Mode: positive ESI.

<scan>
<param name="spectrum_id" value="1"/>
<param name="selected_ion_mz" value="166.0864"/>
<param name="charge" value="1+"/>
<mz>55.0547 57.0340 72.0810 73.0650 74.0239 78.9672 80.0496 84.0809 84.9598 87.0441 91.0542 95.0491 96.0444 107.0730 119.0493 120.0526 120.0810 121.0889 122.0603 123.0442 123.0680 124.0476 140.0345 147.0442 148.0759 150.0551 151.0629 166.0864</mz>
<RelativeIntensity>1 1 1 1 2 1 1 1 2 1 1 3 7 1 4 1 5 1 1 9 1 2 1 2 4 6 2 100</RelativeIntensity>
<ion>"C4H7+" "C3H5O+" "" "C4H9O+" "C2H4NO2+" "" "C5H6N+" "C5H10N+" "" "C4H7O2+" "C7H7+" "C6H7O+" "C5H6NO+" "" "C8H7O+" "" "C8H10N+" "" "C7H8NO+" "C7H7O2+" "" "" "" "" "C9H10NO+" "C8H8NO2+" "C8H9NO2+•" "C9H12NO2+ (precursor)"</ion>
</scan>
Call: C9H12NO2+; most likely C9H11NO2 as [M+H]+. No structure assigned. tR 0.3 min.
Ranked candidates for C9H11NO2 [M+H]+: 4-(Dimethylamino)benzoic acid, CN(C)c1ccc(C(=O)O)cc1 (27%); none of these (73%)

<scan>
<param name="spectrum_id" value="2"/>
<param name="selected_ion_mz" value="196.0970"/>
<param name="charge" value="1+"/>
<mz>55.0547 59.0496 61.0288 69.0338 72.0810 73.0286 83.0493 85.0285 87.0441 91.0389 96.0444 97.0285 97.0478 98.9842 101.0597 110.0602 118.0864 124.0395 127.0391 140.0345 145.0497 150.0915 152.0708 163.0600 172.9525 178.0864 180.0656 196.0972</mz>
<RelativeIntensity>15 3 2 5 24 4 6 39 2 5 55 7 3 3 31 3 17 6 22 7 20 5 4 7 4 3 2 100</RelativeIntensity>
<ion>"C4H7+" "C3H7O+" "C2H5O2+" "C4H5O+" "C4H10N+" "C3H5O2+" "C5H7O+" "C4H5O2+" "C4H7O2+" "C3H7O3+" "C5H6NO+" "C5H5O2+" "" "" "C5H9O2+" "C6H8NO+" "" "C6H6NO2+" "C6H7O3+" "C6H6NO3+" "" "C9H12NO+" "C8H10NO2+" "" "" "C10H12NO2+" "C9H10NO3+" "C10H14NO3+ (precursor)"</ion>
</scan>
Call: Ion C10H14NO3+; neutral C10H13NO3, RDBE 5; structure open. tR 0.3 min.

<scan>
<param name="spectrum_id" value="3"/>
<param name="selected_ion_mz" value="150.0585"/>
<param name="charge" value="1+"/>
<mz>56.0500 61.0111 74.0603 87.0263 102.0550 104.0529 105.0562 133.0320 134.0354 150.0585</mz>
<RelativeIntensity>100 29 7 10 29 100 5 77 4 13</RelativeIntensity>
<ion>"C3H6N+" "C2H5S+" "C3H8NO+" "C4H7S+" "C4H8NO2+" "C4H10NS+" "" "C5H9O2S+" "" "C5H12NO2S+ (precursor)"</ion>
</scan>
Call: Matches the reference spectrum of Methionine. Formula C5H11NO2S, ion [M+H]+, structure CSCCC(N)C(=O)O. tR 0.3 min.

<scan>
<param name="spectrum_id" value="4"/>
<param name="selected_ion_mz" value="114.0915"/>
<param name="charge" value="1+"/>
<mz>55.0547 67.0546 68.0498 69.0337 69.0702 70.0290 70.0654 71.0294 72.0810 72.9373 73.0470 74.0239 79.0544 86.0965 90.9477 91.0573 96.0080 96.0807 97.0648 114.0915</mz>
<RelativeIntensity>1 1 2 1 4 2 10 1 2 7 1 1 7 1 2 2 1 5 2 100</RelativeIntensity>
<ion>"C4H7+" "C5H7+" "C4H6N+" "C4H5O+" "C5H9+" "C3H4NO+" "C4H8N+" "" "C4H10N+" "" "" "" "C6H7+" "C5H12N+" "" "" "" "C6H10N+" "C6H9O+" "C6H12NO+ (precursor)"</ion>
</scan>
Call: The ion is C6H12NO+. tR 0.3 min.

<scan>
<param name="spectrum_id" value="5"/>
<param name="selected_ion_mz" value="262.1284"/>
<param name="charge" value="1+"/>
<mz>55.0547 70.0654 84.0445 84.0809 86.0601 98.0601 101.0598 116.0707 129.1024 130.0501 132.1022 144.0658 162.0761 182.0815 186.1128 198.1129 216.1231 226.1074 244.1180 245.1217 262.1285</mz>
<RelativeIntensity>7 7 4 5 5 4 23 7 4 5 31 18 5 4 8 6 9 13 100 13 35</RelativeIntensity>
<ion>"C4H7+" "C4H8N+" "C4H6NO+" "C5H10N+" "C4H8NO+" "C5H8NO+" "C5H9O2+" "C5H10NO2+" "" "C5H8NO3+" "C6H14NO2+" "C6H10NO3+" "C6H12NO4+" "C9H12NO3+" "C9H16NO3+" "C10H16NO3+" "C10H18NO4+" "C11H16NO4+" "C11H18NO5+" "" "C11H20NO6+ (precursor)"</ion>
</scan>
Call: The ion is C11H20NO6+. tR 0.3 min.

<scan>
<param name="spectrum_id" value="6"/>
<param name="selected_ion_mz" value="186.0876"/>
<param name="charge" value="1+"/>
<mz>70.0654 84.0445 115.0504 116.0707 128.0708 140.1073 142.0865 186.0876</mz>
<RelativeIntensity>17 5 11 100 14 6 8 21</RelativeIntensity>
<ion>"C4H8N+" "C4H6NO+" "C4H7N2O2+" "C5H10NO2+" "C6H10NO2+" "" "" "C7H12N3O3+ (precursor)"</ion>
</scan>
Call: Tentative composition C7H12N3O3+. tR 0.3 min.
Ranked candidates for C7H11N3O3 [M+H]+: N=C(N)C(=O)N1CCCC1C(=O)O (in silico) (11%); none of these (89%)

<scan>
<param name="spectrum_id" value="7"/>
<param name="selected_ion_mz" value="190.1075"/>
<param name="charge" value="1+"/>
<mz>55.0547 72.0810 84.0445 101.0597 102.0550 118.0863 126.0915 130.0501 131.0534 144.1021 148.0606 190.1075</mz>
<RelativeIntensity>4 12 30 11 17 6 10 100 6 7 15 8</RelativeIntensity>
<ion>"C4H7+" "C4H10N+" "C4H6NO+" "C5H9O2+" "C4H8NO2+" "C5H12NO2+" "C7H12NO+" "C5H8NO3+" "" "C7H14NO2+" "C5H10NO4+" "C8H16NO4+ (precursor)"</ion>
</scan>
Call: The ion is C8H16NO4+. tR 0.3 min.

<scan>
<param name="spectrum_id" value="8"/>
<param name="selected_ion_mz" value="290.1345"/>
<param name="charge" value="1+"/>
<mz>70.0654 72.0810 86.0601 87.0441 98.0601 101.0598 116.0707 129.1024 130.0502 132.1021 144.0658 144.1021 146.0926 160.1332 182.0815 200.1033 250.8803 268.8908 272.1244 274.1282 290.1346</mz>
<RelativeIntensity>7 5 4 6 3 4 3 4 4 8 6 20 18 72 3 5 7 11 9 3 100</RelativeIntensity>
<ion>"C4H8N+" "C4H10N+" "C4H8NO+" "C4H7O2+" "C5H8NO+" "C5H9O2+" "C5H10NO2+" "C6H13N2O+" "C5H8NO3+" "C6H14NO2+" "C6H10NO3+" "C7H14NO2+" "C5H12N3O2+" "C8H18NO2+" "C9H12NO3+" "C8H14N3O3+" "" "" "C11H18N3O5+" "" "C11H20N3O6+ (precursor)"</ion>
</scan>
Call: Tentative composition C11H20N3O6+. tR 0.3 min.

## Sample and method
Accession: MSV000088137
